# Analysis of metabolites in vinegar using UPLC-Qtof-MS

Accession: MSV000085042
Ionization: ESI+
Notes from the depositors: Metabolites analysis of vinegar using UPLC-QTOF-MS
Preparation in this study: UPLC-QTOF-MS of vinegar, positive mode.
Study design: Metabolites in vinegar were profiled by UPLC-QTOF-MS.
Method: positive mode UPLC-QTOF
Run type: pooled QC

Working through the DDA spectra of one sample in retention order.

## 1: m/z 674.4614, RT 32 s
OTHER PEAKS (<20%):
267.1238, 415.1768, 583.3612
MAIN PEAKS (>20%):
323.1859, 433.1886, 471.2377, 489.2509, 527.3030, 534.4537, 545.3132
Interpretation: Composition C39H64NO8+; not identified further. Likely class: Benzene and substituted derivatives.
Fragment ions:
  m/z 545.3132 C31H45O8+
  m/z 534.4537 C33H60NO4+
  m/z 489.2509 C27H37O8+
  m/z 433.1886 C23H29O8+
  m/z 323.1859 C18H27O5+

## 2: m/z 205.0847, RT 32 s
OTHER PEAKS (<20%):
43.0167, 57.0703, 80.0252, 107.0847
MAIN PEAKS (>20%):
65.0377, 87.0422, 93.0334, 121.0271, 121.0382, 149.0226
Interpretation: Composition C12H13O3+; not identified further.
Fragment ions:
  m/z 149.0226 C8H5O3+ (C4H8 lost)
  m/z 121.0271 C7H5O2+ (C5H8O lost)
  m/z 107.0847 C8H11+ (C4H2O3 lost)
  m/z 93.0334 C6H5O+
  m/z 87.0422 C4H7O2+
  m/z 65.0377 C5H5+
  m/z 43.0167 C2H3O+

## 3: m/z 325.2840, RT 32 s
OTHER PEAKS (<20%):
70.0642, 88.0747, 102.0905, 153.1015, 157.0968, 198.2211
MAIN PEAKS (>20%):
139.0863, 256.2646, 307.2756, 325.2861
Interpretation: Best ion formula, uncertain: C19H37N2O2+.
Fragment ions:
  m/z 325.2861 C19H37N2O2+ precursor
  m/z 307.2756 C19H35N2O+ (H2O lost)
  m/z 256.2646 C16H34NO+ (C3H3NO lost)
  m/z 198.2211 C13H28N+
  m/z 157.0968 C7H13N2O2+
  m/z 153.1015 C8H13N2O+
  m/z 139.0863 C7H11N2O+
  m/z 102.0905 C5H12NO+
  m/z 88.0747 C4H10NO+
  m/z 70.0642 C4H8N+

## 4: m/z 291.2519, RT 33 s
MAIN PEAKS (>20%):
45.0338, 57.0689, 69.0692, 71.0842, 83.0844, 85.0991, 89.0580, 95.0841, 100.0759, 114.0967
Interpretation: Composition C16H35O4+; not identified further. This ion alone may not settle the call.
Fragment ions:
  m/z 95.0841 C7H11+
  m/z 85.0991 C6H13+
  m/z 83.0844 C6H11+
  m/z 71.0842 C5H11+
  m/z 69.0692 C5H9+
  m/z 57.0689 C4H9+
  m/z 45.0338 C2H5O+

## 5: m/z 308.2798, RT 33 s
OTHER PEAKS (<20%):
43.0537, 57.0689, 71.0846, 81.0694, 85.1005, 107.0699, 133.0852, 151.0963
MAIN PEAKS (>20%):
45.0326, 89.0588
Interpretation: Likely formula C16H34O4 ([M+NH4]+, ion C16H38NO4+). Likely class: Organooxygen compounds.
Chance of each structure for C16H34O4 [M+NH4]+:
  2-[2-(2-decoxyethoxy)ethoxy]ethanol, CCCCCCCCCCOCCOCCOCCO: 48%
  not listed: 52%
Fragment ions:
  m/z 151.0963 C6H15O4+
  m/z 85.1005 C6H13+
  m/z 71.0846 C5H11+
  m/z 57.0689 C4H9+
  m/z 45.0326 C2H5O+
  m/z 43.0537 C3H7+

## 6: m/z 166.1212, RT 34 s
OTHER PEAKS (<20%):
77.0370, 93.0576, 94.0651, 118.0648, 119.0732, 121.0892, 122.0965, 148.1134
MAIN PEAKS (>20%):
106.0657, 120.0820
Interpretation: Composition C10H16NO+; not identified further.
Fragment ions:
  m/z 122.0965 C8H12N+ (C2H4O lost)
  m/z 120.0820 C8H10N+ (C2H6O lost)
  m/z 118.0648 C8H8N+ (C2H8O lost)
  m/z 106.0657 C7H8N+ (C3H8O lost)
  m/z 94.0651 C6H8N+ (C4H8O lost)
  m/z 77.0370 C6H5+ (C4H11NO lost)

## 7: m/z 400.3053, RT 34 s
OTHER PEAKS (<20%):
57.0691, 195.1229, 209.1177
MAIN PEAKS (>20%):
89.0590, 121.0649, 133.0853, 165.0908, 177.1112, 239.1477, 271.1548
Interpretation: Level 4: C22H42NO5+.
Fragment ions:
  m/z 271.1548 C14H23O5+
  m/z 209.1177 C12H17O3+
  m/z 195.1229 C8H19O5+
  m/z 165.0908 C10H13O2+
  m/z 121.0649 C8H9O+
  m/z 57.0691 C4H9+

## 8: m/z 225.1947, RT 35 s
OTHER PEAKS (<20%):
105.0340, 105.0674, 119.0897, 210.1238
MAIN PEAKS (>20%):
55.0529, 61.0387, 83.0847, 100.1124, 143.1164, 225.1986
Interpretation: Dicyclohexylurea, C13H24N2O, [M+H]+, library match (level 2). SMILES C1CCC(NC(=O)NC2CCCCC2)CC1 Stereochemistry is not determined. Compound class: Organic acids and derivatives / Organic carbonic acids and derivatives.
Fragment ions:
  m/z 143.1164 C7H15N2O+ (piece *NC(=O)NC1CCCCC1)
  m/z 100.1124 C6H14N+ (piece *NC1CCCCC1)
  m/z 83.0847 C6H11+ (piece *C1CCCCC1)
  m/z 55.0529 C4H7+

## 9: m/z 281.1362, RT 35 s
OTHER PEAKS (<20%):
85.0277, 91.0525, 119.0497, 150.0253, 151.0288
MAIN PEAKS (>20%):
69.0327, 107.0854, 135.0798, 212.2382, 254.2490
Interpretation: Composition C15H21O5+; not identified further.
Chance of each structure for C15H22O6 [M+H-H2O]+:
  Cc1ccc(C2OC(CO)C(O)C(C(O)CO)O2)cc1C: 27%
  Cc1ccc(C2OCC(O)C(C(O)C(O)CO)O2)cc1C: 9%
  Cc1ccc(C2OCC(O)C(C(O)C(O)CO)O2)c(C)c1: 7%
  not listed: 57%
Fragment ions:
  m/z 135.0798 C9H11O+
  m/z 119.0497 C8H7O+
  m/z 107.0854 C8H11+
  m/z 91.0525 C7H7+
  m/z 85.0277 C4H5O2+
  m/z 69.0327 C4H5O+

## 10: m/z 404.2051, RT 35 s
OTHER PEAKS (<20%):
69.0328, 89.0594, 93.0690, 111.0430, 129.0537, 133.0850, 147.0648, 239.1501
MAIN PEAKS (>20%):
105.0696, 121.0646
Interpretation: Likely formula C22H26O6 ([M+NH4]+, ion C22H30NO6+).
Chance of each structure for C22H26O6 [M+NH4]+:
  Cc1ccc(C2OC3COC(c4ccc(C)cc4)OC3C(C(O)CO)O2)cc1: 47%
  Cc1ccc(C2OCC(C(O)C(O)C3COC(c4ccc(C)cc4)O3)O2)cc1: 9%
  Cc1ccccc1C1OC2COC(c3ccccc3C)OC2C(C(O)CO)O1: 4%
  Cc1ccc(C2OCC(C3OC(c4ccc(C)cc4)OC3C(O)CO)O2)cc1: 3%
  not listed: 37%
Fragment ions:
  m/z 147.0648 C6H11O4+
  m/z 129.0537 C6H9O3+
  m/z 121.0646 C8H9O+
  m/z 111.0430 C6H7O2+
  m/z 105.0696 C8H9+
  m/z 93.0690 C7H9+
  m/z 69.0328 C4H5O+

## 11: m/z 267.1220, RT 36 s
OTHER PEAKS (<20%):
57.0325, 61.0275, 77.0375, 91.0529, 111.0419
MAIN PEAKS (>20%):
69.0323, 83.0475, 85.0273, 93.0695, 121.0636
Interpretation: Composition C14H19O5+; not identified further.
Chance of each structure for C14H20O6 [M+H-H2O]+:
  Cc1ccc(C2OC(CO)C(O)C(C(O)CO)O2)cc1: 6%
  Cc1ccc(C2OCC(O)C(C(O)C(O)CO)O2)cc1: 6%
  not listed: 88%
Fragment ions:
  m/z 121.0636 C8H9O+
  m/z 111.0419 C6H7O2+
  m/z 93.0695 C7H9+
  m/z 91.0529 C7H7+
  m/z 85.0273 C4H5O2+
  m/z 83.0475 C5H7O+
  m/z 77.0375 C6H5+
  m/z 69.0323 C4H5O+
  m/z 61.0275 C2H5O2+
  m/z 57.0325 C3H5O+

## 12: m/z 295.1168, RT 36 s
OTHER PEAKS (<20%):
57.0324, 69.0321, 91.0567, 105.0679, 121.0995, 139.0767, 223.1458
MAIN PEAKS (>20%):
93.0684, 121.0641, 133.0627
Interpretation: Composition C15H19O6+; not identified further.
Fragment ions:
  m/z 139.0767 C8H11O2+
  m/z 133.0627 C9H9O+
  m/z 121.0995 C9H13+
  m/z 121.0641 C8H9O+
  m/z 105.0679 C8H9+
  m/z 93.0684 C7H9+
  m/z 69.0321 C4H5O+
  m/z 57.0324 C3H5O+
